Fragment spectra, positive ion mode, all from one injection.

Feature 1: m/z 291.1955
273.185	100	C18H25O2+ (loss of H2O)
291.195	64	C18H27O3+ (precursor)
165.091	44	C10H13O2+ (loss of C8H14O)
259.097	24
161.096	20	C11H13O+ (loss of C7H14O2)
245.190	19	C17H25O+ (loss of CH2O2)
255.174	13	C18H23O+ (loss of 2 H2O)
227.070	12
231.102	11
121.101	11
Assignment: The ion is C18H27O3+. RT = 19.4 min

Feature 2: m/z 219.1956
73.065	100	C4H9O+ (loss of C8H18O2)
95.086	53	C7H11+ (loss of C5H16O3)
111.117	42	C8H15+ (loss of C4H12O3)
141.001	39
69.070	33	C5H9+ (loss of C7H18O3)
95.049	24
173.133	22
127.112	11
105.045	10
201.128	8
Assignment: C12H27O3+; most likely C12H26O3 as [M+H]+. No structure assigned. RT = 19.5 min.
Possible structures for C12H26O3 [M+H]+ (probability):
  0.15 8,8-Dimethoxy-2,6-dimethyl-2-octanol, COC(CC(C)CCCC(C)(C)O)OC
  0.85 other

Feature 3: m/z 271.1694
271.170	100	C18H23O2+ (precursor)
111.081	68	C7H11O+ (loss of C11H12O)
161.096	59	C11H13O+ (loss of C7H10O)
227.143	20	C16H19O+ (loss of C2H4O)
159.081	20	C11H11O+ (loss of C7H12O)
253.159	12	C18H21O+ (loss of H2O)
211.148	12	C16H19+ (loss of C2H4O2)
225.164	10	C17H21+ (loss of CH2O2)
229.217	8
217.195	8
Assignment: The ion is C18H23O2+. RT = 19.5 min

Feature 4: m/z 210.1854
133.101	100	C10H13+ (loss of C3H11NO)
210.185	54	C13H24NO+ (precursor)
138.128	23	C9H16N+ (loss of C4H8O)
192.146	12
193.123	6
174.136	5
121.101	4
164.152	4
124.121	4
96.089	3
Assignment: The ion is C13H24NO+. RT = 19.5 min

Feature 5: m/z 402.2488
185.081	100	C9H13O4+
335.185	39	C19H27O5+ (loss of CH9NO2)
109.065	33	C7H9O+
125.060	31	C7H9O2+
265.180	29	C16H25O3+ (loss of C4H11NO4)
303.160	26	C18H23O4+ (loss of C2H13NO3)
385.222	25	C20H33O7+ (loss of NH3)
183.102	23	C10H15O3+
353.196	21	C19H29O6+ (loss of CH7NO)
123.081	20	C8H11O+
Assignment: C20H36NO7+; most likely C20H32O7 as [M+NH4]+. No structure assigned. RT = 19.5 min

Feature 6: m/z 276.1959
161.096	100	C11H13O+ (loss of C6H13NO)
276.196	61	C17H26NO2+ (precursor)
234.185	44	C15H24NO+ (loss of C2H2O)
217.159	33	C15H21O+ (loss of C2H5NO)
203.107	31	C13H15O2+ (loss of C4H11N)
220.133	28	C13H18NO2+ (loss of C4H8)
259.170	26	C17H23O2+ (loss of NH3)
231.175	16	C16H23O+ (loss of CH3NO)
175.112	10	C12H15O+ (loss of C5H11NO)
57.070	8	C4H9+
Assignment: The ion is C17H26NO2+. RT = 19.5 min

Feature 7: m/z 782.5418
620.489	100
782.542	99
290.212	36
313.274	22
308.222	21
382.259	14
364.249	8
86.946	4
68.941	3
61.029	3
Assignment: No confident match or formula. RT = 19.6 min

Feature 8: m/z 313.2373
133.101	100	C10H13+ (loss of C8H20O4)
277.216	49	C18H29O2+ (loss of 2 H2O)
91.054	32	C7H7+
263.165	29
81.070	26	C6H9+
295.227	25	C18H31O3+ (loss of H2O)
83.086	24	C6H11+
95.086	21	C7H11+
235.170	20	C15H23O2+ (loss of C3H10O2)
189.113	19
Assignment: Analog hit: FA 18:2;O3 | [M+H-H2O]+ | delta +2.0157 | +H2. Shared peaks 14, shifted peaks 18. That gives C18H33O4+. The link is tentative. RT = 19.6 min

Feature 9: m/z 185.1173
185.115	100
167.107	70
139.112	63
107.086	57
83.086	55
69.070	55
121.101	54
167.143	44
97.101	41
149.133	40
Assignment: Unknown. RT = 19.6 min

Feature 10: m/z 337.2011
305.175	100	C18H25O4+ (loss of CH4O)
287.165	80	C18H23O3+ (loss of CH6O2)
337.199	21	C19H29O5+ (precursor)
259.170	21	C17H23O2+ (loss of C2H6O3)
163.076	13	C10H11O2+ (loss of C9H18O3)
319.190	8	C19H27O4+ (loss of H2O)
133.101	8	C10H13+
87.044	7	C4H7O2+
93.070	7	C7H9+
177.055	7	C10H9O3+ (loss of C9H20O2)
Assignment: The ion is C19H29O5+. RT = 19.6 min

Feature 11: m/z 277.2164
277.216	100	C18H29O2+ (precursor)
111.081	15	C7H11O+ (loss of C11H18O)
93.070	15	C7H9+ (loss of C11H20O2)
107.086	13	C8H11+ (loss of C10H18O2)
135.117	12	C10H15+ (loss of C8H14O2)
235.170	12	C15H23O2+ (loss of C3H6)
95.086	12	C7H11+ (loss of C11H18O2)
81.070	11	C6H9+ (loss of C12H20O2)
121.101	11
161.132	11	C12H17+ (loss of C6H12O2)
Assignment: The ion is C18H29O2+. Co-elutes with scan 8, which gives this ion as a fragment: possibly formed in the source. RT = 19.6 min

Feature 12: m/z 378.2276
347.186	100	C20H27O5+ (loss of CH5N)
301.180	77	C19H25O3+ (loss of C2H7NO2)
329.175	65	C20H25O4+ (loss of CH7NO)
285.149	54	C18H21O3+ (loss of C3H11NO2)
245.118	38	C15H17O3+ (loss of C6H15NO2)
361.201	10	C21H29O5+ (loss of NH3)
304.167	9
360.253	9
332.259	8
378.227	8	C21H32NO5+ (precursor)
Assignment: The ion is C21H32NO5+. RT = 19.7 min

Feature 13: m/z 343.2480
325.238	100	C19H33O4+ (loss of H2O)
205.195	52	C15H25+ (loss of C4H10O5)
121.101	44
95.086	35	C7H11+
139.112	32	C9H15O+
109.101	29	C8H13+
135.117	28	C10H15+
93.070	24	C7H9+
125.096	21	C8H13O+
304.175	20
Assignment: C19H35O5+; most likely C19H34O5 as [M+H]+. No structure assigned. RT = 19.7 min

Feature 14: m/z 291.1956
273.185	100	C18H25O2+ (loss of H2O)
291.195	36	C18H27O3+ (precursor)
161.096	24	C11H13O+ (loss of C7H14O2)
245.190	22	C17H25O+ (loss of CH2O2)
255.175	14	C18H23O+ (loss of 2 H2O)
133.101	10	C10H13+ (loss of C8H14O3)
175.112	8	C12H15O+ (loss of C6H12O2)
131.086	7	C10H11+ (loss of C8H16O3)
119.086	7	C9H11+ (loss of C9H16O3)
107.086	7	C8H11+ (loss of C10H16O3)
Assignment: The ion is C18H27O3+. RT = 19.7 min

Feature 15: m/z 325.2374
275.201	100	C18H27O2+ (loss of CH6O2)
325.237	67	C19H33O4+ (precursor)
289.216	52	C19H29O2+ (loss of 2 H2O)
307.227	40	C19H31O3+ (loss of H2O)
147.117	30	C11H15+ (loss of C8H18O4)
99.081	26	C6H11O+
95.086	26	C7H11+
151.112	25	C10H15O+ (loss of C9H18O3)
263.200	25	C17H27O2+ (loss of C2H6O2)
207.138	24	C13H19O2+ (loss of C6H14O2)
Assignment: The ion is C19H33O4+. Possibly an in-source product of scan 13. RT = 19.7 min

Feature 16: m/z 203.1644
113.096	100	C7H13O+ (loss of C4H10O2)
73.065	22	C4H9O+ (loss of C7H14O2)
125.096	16	C8H13O+ (loss of C3H10O2)
95.086	13	C7H11+ (loss of C4H12O3)
97.101	9	C7H13+ (loss of C4H10O3)
111.081	6	C7H11O+ (loss of C4H12O2)
189.112	6
83.086	6	C6H11+ (loss of C5H12O3)
161.096	5
147.102	4	C7H15O3+ (loss of C4H8)
Assignment: C11H23O3+; most likely C11H22O3 as [M+H]+. No structure assigned. Likely class: Fatty Acyls. RT = 19.7 min

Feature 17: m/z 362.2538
203.128	100	C10H19O4+ (loss of C8H17NO2)
125.096	40	C8H13O+
189.112	23	C9H17O4+ (loss of C9H19NO2)
97.101	16	C7H13+
345.228	15	C18H33O6+ (loss of NH3)
153.091	12	C9H13O2+
135.081	9	C9H11O+
107.086	6	C8H11+
157.122	6	C9H17O2+
171.102	5	C9H15O3+ (loss of C9H21NO3)
Assignment: The ion is C18H36NO6+. Likely class: Fatty Acyls. RT = 19.7 min

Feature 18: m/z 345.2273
203.128	100	C10H19O4+ (loss of C8H14O2)
125.096	54	C8H13O+
97.101	26	C7H13+
189.112	21	C9H17O4+ (loss of C9H16O2)
153.091	13	C9H13O2+ (loss of C9H20O4)
135.081	11	C9H11O+
107.086	10	C8H11+
157.123	9	C9H17O2+ (loss of C9H16O4)
83.086	7	C6H11+
143.107	5	C8H15O2+
Assignment: C18H33O6+; most likely C18H32O6 as [M+H]+. No structure assigned. RT = 19.7 min

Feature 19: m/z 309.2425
277.217	100	C18H29O2+ (loss of CH4O)
99.081	98	C6H11O+
71.086	57	C5H11+
151.112	47	C10H15O+ (loss of C9H18O2)
163.112	40	C11H15O+ (loss of C8H18O2)
179.143	36	C12H19O+ (loss of C7H14O2)
309.242	34	C19H33O3+ (precursor)
161.133	33	C12H17+ (loss of C7H16O3)
93.070	26	C7H9+
81.070	26	C6H9+
Assignment: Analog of FA 18:3;O; mass difference +14.0157, +CH2. (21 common, 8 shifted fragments) So [M+H]+ of C19H32O3. Treat the relationship as a lead only. RT = 19.8 min

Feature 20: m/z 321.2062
289.180	100	C18H25O3+ (loss of CH4O)
163.075	45	C10H11O2+ (loss of C9H18O2)
321.204	31	C19H29O4+ (precursor)
271.170	24	C18H23O2+ (loss of CH6O2)
135.080	17	C9H11O+ (loss of C10H18O3)
165.091	14	C10H13O2+ (loss of C9H16O2)
261.185	12	C17H25O2+ (loss of C2H4O2)
243.174	11	C17H23O+ (loss of C2H6O3)
137.096	7	C9H13O+ (loss of C10H16O3)
161.096	6	C11H13O+ (loss of C8H16O3)
Assignment: C19H29O4+; most likely C19H28O4 as [M+H]+. No structure assigned. RT = 19.8 min.
Possible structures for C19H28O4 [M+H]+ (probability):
  0.17 CCC1=C(C=CC(=O)CCCCCCCC(=O)OC)CCC1=O
  0.83 other

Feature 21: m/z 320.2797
235.206	100	C16H27O+ (loss of CH11NO3)
217.195	79	C16H25+ (loss of CH13NO4)
285.243	73	C17H33O3+ (loss of H2O + NH3)
253.217	56	C16H29O2+ (loss of CH9NO2)
97.101	54	C7H13+
69.070	42	C5H9+
83.086	34	C6H11+
95.086	33	C7H11+
173.118	31	C9H17O3+ (loss of C8H21NO)
271.227	31	C16H31O3+ (loss of CH7NO)
Assignment: C17H38NO4+; most likely C17H34O4 as [M+NH4]+. No structure assigned. RT = 19.9 min

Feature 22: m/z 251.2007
251.200	100	C16H27O2+ (precursor)
95.086	62	C7H11+ (loss of C9H16O2)
109.101	48	C8H13+ (loss of C8H14O2)
81.070	37	C6H9+ (loss of C10H18O2)
233.190	30	C16H25O+ (loss of H2O)
121.101	29
215.180	24	C16H23+ (loss of 2 H2O)
123.117	23	C9H15+ (loss of C7H12O2)
59.049	20	C3H7O+ (loss of C13H20O)
107.085	17	C8H11+ (loss of C8H16O2)
Assignment: The ion is C16H27O2+. RT = 19.9 min

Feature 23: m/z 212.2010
212.201	100	C13H26NO+ (precursor)
177.164	67	C13H21+ (loss of H2O + NH3)
195.175	42	C13H23O+ (loss of NH3)
97.101	41	C7H13+ (loss of C6H13NO)
83.086	25	C6H11+ (loss of C7H15NO)
69.070	25	C5H9+ (loss of C8H17NO)
121.101	23
95.086	18	C7H11+ (loss of C6H15NO)
135.117	17	C10H15+ (loss of C3H11NO)
114.091	16	C6H12NO+ (loss of C7H14)
Assignment: The ion is C13H26NO+. RT = 20.0 min

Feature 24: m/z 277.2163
277.216	100	C18H29O2+ (precursor)
121.101	24
93.070	23	C7H9+ (loss of C11H20O2)
135.117	22	C10H15+ (loss of C8H14O2)
235.169	20	C15H23O2+ (loss of C3H6)
107.086	18	C8H11+ (loss of C10H18O2)
95.086	16	C7H11+ (loss of C11H18O2)
81.070	16	C6H9+ (loss of C12H20O2)
149.133	14	C11H17+ (loss of C7H12O2)
259.206	13	C18H27O+ (loss of H2O)
Assignment: The ion is C18H29O2+. RT = 20.0 min

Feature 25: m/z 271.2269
217.195	100	C16H25+ (loss of 3 H2O)
235.206	83	C16H27O+ (loss of 2 H2O)
95.086	41	C7H11+ (loss of C9H20O3)
97.101	38	C7H13+ (loss of C9H18O3)
83.086	37	C6H11+ (loss of C10H20O3)
133.101	32	C10H13+ (loss of C6H18O3)
109.101	32	C8H13+ (loss of C8H18O3)
69.070	28	C5H9+
81.070	28	C6H9+ (loss of C10H22O3)
161.133	26
Assignment: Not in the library, but it fragments like 12-Hydroxy lauric acid (O=C(O)CCCCCCCCCCCO) offset by +54.0470 = +C4H6. 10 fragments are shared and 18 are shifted. Formula C16H30O3, [M+H]+. The link is tentative. RT = 20.1 min

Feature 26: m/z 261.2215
261.221	100	C18H29O+ (precursor)
243.211	76	C18H27+ (loss of H2O)
203.180	35	C15H23+ (loss of C3H6O)
95.086	21	C7H11+ (loss of C11H18O)
109.101	20	C8H13+ (loss of C10H16O)
133.101	18	C10H13+ (loss of C8H16O)
173.133	17	C13H17+ (loss of C5H12O)
177.164	17	C13H21+ (loss of C5H8O)
147.117	15	C11H15+ (loss of C7H14O)
107.086	13	C8H11+ (loss of C10H18O)
Assignment: The ion is C18H29O+. RT = 20.1 min

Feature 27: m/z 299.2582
95.086	100	C7H11+
299.259	88	C18H35O3+ (precursor)
245.226	86	C18H29+ (loss of 3 H2O)
81.070	84	C6H9+
141.128	78	C9H17O+ (loss of C9H18O2)
263.237	77	C18H31O+ (loss of 2 H2O)
155.143	75	C10H19O+ (loss of C8H16O2)
97.101	75	C7H13+
83.086	68	C6H11+
69.070	56	C5H9+
Assignment: The ion is C18H35O3+. Likely class: Fatty Acyls. RT = 20.1 min

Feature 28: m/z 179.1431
179.143	100	C12H19O+ (precursor)
109.065	21	C7H9O+ (loss of C5H10)
161.133	14	C12H17+ (loss of H2O)
121.101	11
123.081	8	C8H11O+ (loss of C4H8)
119.086	4	C9H11+ (loss of C3H8O)
161.096	3
133.101	2	C10H13+ (loss of C2H6O)
109.101	1	C8H13+ (loss of C4H6O)
107.086	1	C8H11+ (loss of C4H8O)
Assignment: The ion is C12H19O+. RT = 20.1 min

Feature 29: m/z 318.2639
251.201	100	C16H27O2+ (loss of CH9NO2)
255.159	71
173.117	41	C9H17O3+ (loss of C8H19NO)
115.112	41	C7H15O+
113.096	39	C7H13O+
83.086	38	C6H11+
159.102	35	C8H15O3+ (loss of C9H21NO)
95.086	33	C7H11+
269.175	29
237.149	21
Assignment: C17H36NO4+; most likely C17H32O4 as [M+NH4]+. No structure assigned. RT = 20.2 min.
Possible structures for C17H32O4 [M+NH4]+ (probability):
  0.18 16-methoxy-16-oxohexadecanoic acid, COC(=O)CCCCCCCCCCCCCCC(=O)O
  0.82 other

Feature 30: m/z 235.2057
235.206	100	C16H27O+ (precursor)
217.195	57	C16H25+ (loss of H2O)
179.107	44
191.180	28	C14H23+ (loss of C2H4O)
216.878	19
101.060	18
95.086	18	C7H11+ (loss of C9H16O)
133.101	17	C10H13+ (loss of C6H14O)
121.101	16
161.133	16	C12H17+ (loss of C4H10O)
Assignment: The ion is C16H27O+. RT = 20.3 min

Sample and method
Listed for the study as a whole: Synechococcus, environmental samples
MS platform: Q Exactive HF
Preparation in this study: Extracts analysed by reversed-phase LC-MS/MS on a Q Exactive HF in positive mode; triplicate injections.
Material: algae extract
Method: positive mode LC-MS/MS, Q Exactive HF
Dataset: DOM Interlab-LCMS 2021 - Lab24
Keywords: InterLab Study, DOM
